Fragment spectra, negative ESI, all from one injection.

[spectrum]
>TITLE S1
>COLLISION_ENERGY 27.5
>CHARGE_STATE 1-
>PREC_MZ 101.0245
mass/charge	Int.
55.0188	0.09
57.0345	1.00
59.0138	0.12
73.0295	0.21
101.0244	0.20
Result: The ion is C4H5O3-. (p = 1.00).
Fragment ions: 55.0188 = C3H3O-; 57.0345 = C3H5O-; 59.0138 = C2H3O2-; 73.0295 = C3H5O2-; 101.0244 = precursor

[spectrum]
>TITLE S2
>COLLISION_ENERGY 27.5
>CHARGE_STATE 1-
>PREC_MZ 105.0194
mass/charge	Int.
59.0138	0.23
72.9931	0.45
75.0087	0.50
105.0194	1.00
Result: The ion is C3H5O4-. (p = 1.00).
Fragment ions: 59.0138 = C2H3O2-; 72.9931 = C2HO3-; 75.0087 = C2H3O3-; 105.0194 = precursor

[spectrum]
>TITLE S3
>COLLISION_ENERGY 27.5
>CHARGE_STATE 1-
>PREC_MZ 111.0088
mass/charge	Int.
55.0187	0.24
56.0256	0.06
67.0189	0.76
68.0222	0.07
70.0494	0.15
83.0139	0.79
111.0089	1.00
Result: Likely formula C5H4O3 ([M-H]-, ion C5H3O3-). (p = 0.97).
Structure candidates for C5H4O3 [M-H]-, most likely first: 5-hydroxyfuran-2-carbaldehyde, O=Cc1ccc(O)o1, p=0.10; 5-hydroxypyran-2-one, O=c1ccc(O)co1, p=0.08; 4-hydroxy-5-methylidenefuran-2-one, C=C1OC(=O)C=C1O, p=0.06; 3-hydroxy-2H-pyran-2-one, O=c1occcc1O, p=0.06; none of these, p=0.70
Fragment ions: 55.0187 = C3H3O-; 67.0189 = C4H3O-; 83.0139 = C4H3O2-; 111.0089 = precursor

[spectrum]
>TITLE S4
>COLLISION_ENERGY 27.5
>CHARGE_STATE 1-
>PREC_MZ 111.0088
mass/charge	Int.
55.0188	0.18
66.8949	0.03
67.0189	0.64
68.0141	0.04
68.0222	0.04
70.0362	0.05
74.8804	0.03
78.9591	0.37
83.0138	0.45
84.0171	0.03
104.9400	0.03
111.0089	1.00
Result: Likely formula C5H4O3 ([M-H]-, ion C5H3O3-). (p = 0.98).
Structure candidates for C5H4O3 [M-H]-, most likely first: 3-hydroxy-2H-pyran-2-one, O=c1occcc1O, p=0.30; 5-hydroxyfuran-2-carbaldehyde, O=Cc1ccc(O)o1, p=0.11; 3-hydroxyfuran-2-carbaldehyde, O=Cc1occc1O, p=0.06; 5-hydroxypyran-2-one, O=c1ccc(O)co1, p=0.05; 5-hydroxycyclopent-3-ene-1,2-dione, O=C1C=CC(O)C1=O (in silico), p=0.03; none of these, p=0.45
Fragment ions: 55.0188 = C3H3O-; 67.0189 = C4H3O-; 83.0138 = C4H3O2-; 111.0089 = precursor

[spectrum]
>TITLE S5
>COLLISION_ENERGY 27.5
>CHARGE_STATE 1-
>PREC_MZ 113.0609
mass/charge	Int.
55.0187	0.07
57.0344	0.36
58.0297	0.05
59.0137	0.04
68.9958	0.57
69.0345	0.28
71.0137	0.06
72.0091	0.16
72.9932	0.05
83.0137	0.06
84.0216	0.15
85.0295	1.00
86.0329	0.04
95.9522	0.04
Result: Likely formula C6H10O2 ([M-H]-, ion C6H9O2-). (p = 0.98).
Structure candidates for C6H10O2 [M-H]-, most likely first: Ethyl methacrylate, C=C(C)C(=O)OCC, p=0.44; Ethyl crotonate, CC=CC(=O)OCC, p=0.10; 2-Hexenoic acid, CCCC=CC(=O)O, p=0.09; 3-ethoxy-2-methylprop-2-enal, CCOC=C(C)C=O, p=0.07; none of these, p=0.30
Fragment ions: 55.0187 = C3H3O-; 57.0344 = C3H5O-; 59.0137 = C2H3O2-; 69.0345 = C4H5O-; 71.0137 = C3H3O2-; 83.0137 = C4H3O2-; 85.0295 = C4H5O2-

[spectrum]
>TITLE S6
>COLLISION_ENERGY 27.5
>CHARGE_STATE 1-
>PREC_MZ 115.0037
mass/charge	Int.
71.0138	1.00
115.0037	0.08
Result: Likely formula C4H4O4 ([M-H]-, ion C4H3O4-). (p = 0.99).
Structure candidates for C4H4O4 [M-H]-, most likely first: Fumaric acid, O=C(O)C=CC(=O)O, p=0.41; 2-oxooxetane-3-carboxylic acid, O=C(O)C1COC1=O, p=0.08; none of these, p=0.51
Fragment ions: 71.0138 = C3H3O2-; 115.0037 = precursor

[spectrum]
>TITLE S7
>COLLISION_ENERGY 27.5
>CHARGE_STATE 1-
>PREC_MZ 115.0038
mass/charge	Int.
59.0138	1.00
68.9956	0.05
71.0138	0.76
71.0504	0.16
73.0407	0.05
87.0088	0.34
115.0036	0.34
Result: Likely formula C4H4O4 ([M-H]-, ion C4H3O4-). (p = 0.98).
Structure candidates for C4H4O4 [M-H]-, most likely first: Fumaric acid, O=C(O)C=CC(=O)O, p=0.28; 5-hydroxyoxolane-2,3-dione, O=C1CC(O)OC1=O, p=0.05; 3,4-dihydroxycyclobutane-1,2-dione, O=C1C(=O)C(O)C1O, p=0.04; none of these, p=0.63
Fragment ions: 59.0138 = C2H3O2-; 71.0138 = C3H3O2-; 87.0088 = C3H3O3-; 115.0036 = precursor

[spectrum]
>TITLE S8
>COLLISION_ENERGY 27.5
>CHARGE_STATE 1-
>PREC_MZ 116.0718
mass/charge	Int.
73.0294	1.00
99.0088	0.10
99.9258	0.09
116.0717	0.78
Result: The ion is C5H10NO2-. (p = 1.00).
Fragment ions: 73.0294 = C3H5O2-; 116.0717 = precursor

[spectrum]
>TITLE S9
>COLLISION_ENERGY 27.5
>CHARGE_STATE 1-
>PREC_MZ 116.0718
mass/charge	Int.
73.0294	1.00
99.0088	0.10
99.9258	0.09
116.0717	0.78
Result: The ion is C5H10NO2-. (p = 1.00).
Fragment ions: 73.0294 = C3H5O2-; 116.0717 = precursor

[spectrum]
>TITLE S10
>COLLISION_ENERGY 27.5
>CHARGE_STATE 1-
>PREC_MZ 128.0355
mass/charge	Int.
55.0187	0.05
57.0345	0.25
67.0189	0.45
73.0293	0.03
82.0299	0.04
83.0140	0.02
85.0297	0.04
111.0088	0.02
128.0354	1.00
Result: The ion is C5H6NO3-. (p = 1.00).
Fragment ions: 55.0187 = C3H3O-; 57.0345 = C3H5O-; 67.0189 = C4H3O-; 73.0293 = C3H5O2-; 82.0299 = C4H4NO-; 83.0140 = C4H3O2-; 85.0297 = C4H5O2-; 111.0088 = C5H3O3-; 128.0354 = precursor

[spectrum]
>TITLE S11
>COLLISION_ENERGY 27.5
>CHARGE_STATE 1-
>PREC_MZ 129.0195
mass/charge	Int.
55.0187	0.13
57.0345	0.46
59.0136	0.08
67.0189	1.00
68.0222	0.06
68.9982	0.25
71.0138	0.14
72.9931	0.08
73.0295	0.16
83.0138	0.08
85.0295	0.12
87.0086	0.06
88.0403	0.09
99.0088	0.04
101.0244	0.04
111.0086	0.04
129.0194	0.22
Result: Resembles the [M-H-H2O]- spectrum of shikimic acid (O=C(O)C1=CC(O)C(O)C(O)C1, m/z 155.0350); the precursor differs by -C2H2. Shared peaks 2, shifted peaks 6. That gives C5H5O4-. The formula is firmer than the structure. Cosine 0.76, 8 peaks.
Fragment ions: 55.0187 = C3H3O-; 57.0345 = C3H5O-; 59.0136 = C2H3O2-; 67.0189 = C4H3O-; 71.0138 = C3H3O2-; 83.0138 = C4H3O2-; 85.0295 = C4H5O2-; 111.0086 = C5H3O3-; 129.0194 = precursor

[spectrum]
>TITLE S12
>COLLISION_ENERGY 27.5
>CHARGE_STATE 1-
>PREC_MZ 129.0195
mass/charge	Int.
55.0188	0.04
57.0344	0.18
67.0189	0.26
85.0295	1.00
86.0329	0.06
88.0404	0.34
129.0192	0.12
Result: The ion is C5H5O4-. (p = 1.00).
Fragment ions: 55.0188 = C3H3O-; 57.0344 = C3H5O-; 67.0189 = C4H3O-; 85.0295 = C4H5O2-; 129.0192 = precursor

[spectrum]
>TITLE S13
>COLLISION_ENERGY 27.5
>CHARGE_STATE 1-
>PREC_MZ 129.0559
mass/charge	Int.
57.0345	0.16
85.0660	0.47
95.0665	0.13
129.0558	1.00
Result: Likely formula C6H10O3 ([M-H]-, ion C6H9O3-). (p = 0.95).
Structure candidates for C6H10O3 [M-H]-, most likely first: 6-Oxohexanoic acid, O=CCCCCC(=O)O, p=0.19; none of these, p=0.81
Fragment ions: 57.0345 = C3H5O-; 85.0660 = C5H9O-; 129.0558 = precursor

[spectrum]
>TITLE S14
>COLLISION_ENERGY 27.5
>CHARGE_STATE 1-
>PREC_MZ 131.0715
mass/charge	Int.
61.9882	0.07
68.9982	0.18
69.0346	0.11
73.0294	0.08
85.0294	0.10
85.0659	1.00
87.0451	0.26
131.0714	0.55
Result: The ion is C6H11O3-. (p = 1.00).
Fragment ions: 68.9982 = C3HO2-; 69.0346 = C4H5O-; 73.0294 = C3H5O2-; 85.0294 = C4H5O2-; 85.0659 = C5H9O-; 87.0451 = C4H7O2-; 131.0714 = precursor

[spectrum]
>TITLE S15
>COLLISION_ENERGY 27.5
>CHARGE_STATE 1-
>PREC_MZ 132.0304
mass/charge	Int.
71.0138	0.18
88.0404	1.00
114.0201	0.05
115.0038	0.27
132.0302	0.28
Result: Best structure, with high confidence: Aspartic acid, NC(CC(=O)O)C(=O)O (C4H7NO4, [M-H]-). Class: Carboxylic acids and derivatives. (p = 0.97).
Structure candidates for C4H7NO4 [M-H]-, most likely first: Aspartic acid, NC(CC(=O)O)C(=O)O, p=0.97; none of these, p=0.03
Fragment ions: 71.0138 = C3H3O2-; 88.0404 = C3H6NO2-; 114.0201 = C4H4NO3-; 115.0038 = C4H3O4-; 132.0302 = precursor

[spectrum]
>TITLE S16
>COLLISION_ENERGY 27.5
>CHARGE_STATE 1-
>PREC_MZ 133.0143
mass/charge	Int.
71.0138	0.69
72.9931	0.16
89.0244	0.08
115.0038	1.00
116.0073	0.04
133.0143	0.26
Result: The ion is C4H5O5-. Class: Hydroxy acids and derivatives. (p = 1.00).
Fragment ions: 71.0138 = C3H3O2-; 72.9931 = C2HO3-; 89.0244 = C3H5O3-; 115.0038 = C4H3O4-; 133.0143 = precursor

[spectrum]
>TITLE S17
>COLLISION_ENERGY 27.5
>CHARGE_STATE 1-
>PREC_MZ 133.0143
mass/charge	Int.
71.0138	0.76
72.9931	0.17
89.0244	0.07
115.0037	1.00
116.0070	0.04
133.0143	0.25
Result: The ion is C4H5O5-. Class: Hydroxy acids and derivatives. (p = 1.00).
Fragment ions: 71.0138 = C3H3O2-; 72.9931 = C2HO3-; 89.0244 = C3H5O3-; 115.0037 = C4H3O4-; 133.0143 = precursor

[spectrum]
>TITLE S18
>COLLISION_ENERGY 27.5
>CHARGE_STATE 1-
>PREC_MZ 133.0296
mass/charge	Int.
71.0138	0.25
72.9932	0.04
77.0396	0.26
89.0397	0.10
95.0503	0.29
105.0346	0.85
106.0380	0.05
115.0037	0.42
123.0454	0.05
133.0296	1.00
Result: The ion is C8H5O2-. (p = 1.00).
Fragment ions: 77.0396 = C6H5-; 89.0397 = C7H5-; 105.0346 = C7H5O-; 133.0296 = precursor

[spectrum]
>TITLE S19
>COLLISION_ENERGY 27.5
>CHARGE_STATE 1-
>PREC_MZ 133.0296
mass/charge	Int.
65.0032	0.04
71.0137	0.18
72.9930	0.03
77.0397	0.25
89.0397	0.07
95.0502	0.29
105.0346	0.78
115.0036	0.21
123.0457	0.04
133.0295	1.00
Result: The ion is C8H5O2-. (p = 1.00).
Fragment ions: 65.0032 = C4HO-; 77.0397 = C6H5-; 89.0397 = C7H5-; 105.0346 = C7H5O-; 133.0295 = precursor

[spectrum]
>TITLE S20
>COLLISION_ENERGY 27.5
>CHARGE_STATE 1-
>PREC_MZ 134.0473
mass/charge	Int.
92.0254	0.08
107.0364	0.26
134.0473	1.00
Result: Best structure, with high confidence: Adenine, Nc1nc[nH]c2ncnc1-2 (C5H5N5, [M-H]-). (p = 0.95).
Structure candidates for C5H5N5 [M-H]-, most likely first: Adenine, Nc1nc[nH]c2ncnc1-2, p=0.95; none of these, p=0.05
Fragment ions: 92.0254 = C4H2N3-; 107.0364 = C4H3N4-; 134.0473 = precursor

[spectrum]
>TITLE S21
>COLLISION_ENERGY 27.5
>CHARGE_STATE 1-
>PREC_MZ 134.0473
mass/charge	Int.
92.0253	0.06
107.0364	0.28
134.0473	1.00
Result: Best structure, with high confidence: Adenine, Nc1nc[nH]c2ncnc1-2 (C5H5N5, [M-H]-). (p = 0.95).
Structure candidates for C5H5N5 [M-H]-, most likely first: Adenine, Nc1nc[nH]c2ncnc1-2, p=0.95; none of these, p=0.05
Fragment ions: 92.0253 = C4H2N3-; 107.0364 = C4H3N4-; 134.0473 = precursor

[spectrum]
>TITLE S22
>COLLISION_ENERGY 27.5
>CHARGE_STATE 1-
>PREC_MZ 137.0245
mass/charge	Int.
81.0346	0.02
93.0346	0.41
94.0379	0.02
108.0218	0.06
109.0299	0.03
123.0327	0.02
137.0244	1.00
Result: C7H5O3- fits the precursor and fragments; [M-H]- of C7H6O3. Structure not assigned.
Fragment ions: 81.0346 = C5H5O-; 93.0346 = C6H5O-; 108.0218 = C6H4O2-•; 109.0299 = C6H5O2-; 137.0244 = precursor

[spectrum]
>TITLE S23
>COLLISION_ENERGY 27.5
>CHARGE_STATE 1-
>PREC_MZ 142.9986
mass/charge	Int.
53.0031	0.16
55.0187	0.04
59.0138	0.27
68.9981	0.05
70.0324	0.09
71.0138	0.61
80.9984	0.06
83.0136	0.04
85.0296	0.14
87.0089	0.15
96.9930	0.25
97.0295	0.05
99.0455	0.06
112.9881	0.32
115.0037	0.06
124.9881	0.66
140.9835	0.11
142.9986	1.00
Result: The ion is C5H3O5-. (p = 0.99).
Fragment ions: 53.0031 = C3HO-; 55.0187 = C3H3O-; 59.0138 = C2H3O2-; 68.9981 = C3HO2-; 71.0138 = C3H3O2-; 80.9984 = C4HO2-; 87.0089 = C3H3O3-; 96.9930 = C4HO3-; 112.9881 = C4HO4-; 115.0037 = C4H3O4-; 142.9986 = precursor

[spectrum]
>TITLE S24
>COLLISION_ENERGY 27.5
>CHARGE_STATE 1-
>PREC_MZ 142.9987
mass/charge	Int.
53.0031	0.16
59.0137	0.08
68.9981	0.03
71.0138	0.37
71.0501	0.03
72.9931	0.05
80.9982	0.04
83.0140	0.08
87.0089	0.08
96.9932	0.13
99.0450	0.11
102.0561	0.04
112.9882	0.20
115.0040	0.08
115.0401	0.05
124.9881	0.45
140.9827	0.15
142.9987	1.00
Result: The ion is C5H3O5-. (p = 1.00).
Fragment ions: 53.0031 = C3HO-; 59.0137 = C2H3O2-; 68.9981 = C3HO2-; 71.0138 = C3H3O2-; 72.9931 = C2HO3-; 80.9982 = C4HO2-; 87.0089 = C3H3O3-; 96.9932 = C4HO3-; 112.9882 = C4HO4-; 115.0040 = C4H3O4-; 142.9987 = precursor

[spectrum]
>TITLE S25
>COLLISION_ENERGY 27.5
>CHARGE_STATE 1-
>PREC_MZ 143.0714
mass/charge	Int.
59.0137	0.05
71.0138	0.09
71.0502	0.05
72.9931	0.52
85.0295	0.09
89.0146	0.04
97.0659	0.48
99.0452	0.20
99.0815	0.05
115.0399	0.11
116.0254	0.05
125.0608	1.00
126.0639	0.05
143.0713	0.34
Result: The ion is C7H11O3-. (p = 1.00).
Fragment ions: 59.0137 = C2H3O2-; 71.0138 = C3H3O2-; 71.0502 = C4H7O-; 72.9931 = C2HO3-; 85.0295 = C4H5O2-; 97.0659 = C6H9O-; 99.0452 = C5H7O2-; 99.0815 = C6H11O-; 115.0399 = C5H7O3-; 125.0608 = C7H9O2-; 143.0713 = precursor

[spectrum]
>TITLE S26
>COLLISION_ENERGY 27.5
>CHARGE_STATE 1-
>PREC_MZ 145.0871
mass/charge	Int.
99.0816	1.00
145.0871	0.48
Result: The ion is C7H13O3-. (p = 1.00).
Fragment ions: 99.0816 = C6H11O-; 145.0871 = precursor

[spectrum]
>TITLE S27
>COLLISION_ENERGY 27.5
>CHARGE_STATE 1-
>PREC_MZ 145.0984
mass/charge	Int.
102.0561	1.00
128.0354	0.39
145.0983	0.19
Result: Likely formula C6H14N2O2 ([M-H]-, ion C6H13N2O2-). Class: Carboxylic acids and derivatives. (p = 0.95).
Fragment ions: 102.0561 = C4H8NO2-; 145.0983 = precursor

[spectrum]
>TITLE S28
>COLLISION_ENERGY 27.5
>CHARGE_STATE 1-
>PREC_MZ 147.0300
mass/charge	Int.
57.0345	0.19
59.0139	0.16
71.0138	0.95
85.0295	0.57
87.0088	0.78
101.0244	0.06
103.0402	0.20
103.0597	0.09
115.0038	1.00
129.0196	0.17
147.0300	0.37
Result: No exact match. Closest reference: Ascorbic acid, O=C1OC(C(O)CO)C(O)=C1O ([M-H]- 175.0248), shifted by -27.9949 (-CO). (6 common, 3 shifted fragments) That gives C5H8O5 ([M-H]-). The scaffold is a hypothesis. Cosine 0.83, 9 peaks.
Fragment ions: 57.0345 = C3H5O-; 59.0139 = C2H3O2-; 71.0138 = C3H3O2-; 85.0295 = C4H5O2-; 87.0088 = C3H3O3-; 101.0244 = C4H5O3-; 115.0038 = C4H3O4-; 129.0196 = C5H5O4-; 147.0300 = precursor

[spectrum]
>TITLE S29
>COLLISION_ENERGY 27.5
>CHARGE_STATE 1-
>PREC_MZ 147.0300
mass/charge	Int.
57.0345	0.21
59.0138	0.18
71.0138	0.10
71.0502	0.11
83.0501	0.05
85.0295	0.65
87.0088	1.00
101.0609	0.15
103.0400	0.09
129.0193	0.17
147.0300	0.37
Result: Citramalic acid, C5H8O5, [M-H]-, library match (level 2). SMILES CC(O)(CC(=O)O)C(=O)O. Belongs to Lipids and lipid-like molecules / Fatty Acyls. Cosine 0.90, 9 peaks.
Fragment ions: 57.0345 = C3H5O-; 59.0138 = C2H3O2- acetate or sugar cross-ring ion; 85.0295 = C4H5O2-; 87.0088 = C3H3O3-; 103.0400 = C4H7O3-; 129.0193 = C5H5O4-; 147.0300 = precursor

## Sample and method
Source given for the study: Pinellia ternata
Mass spectrometer: Q Exactive
Title: Reference metabolome of Pinellia ternata, several tissues, redundant spectra removed
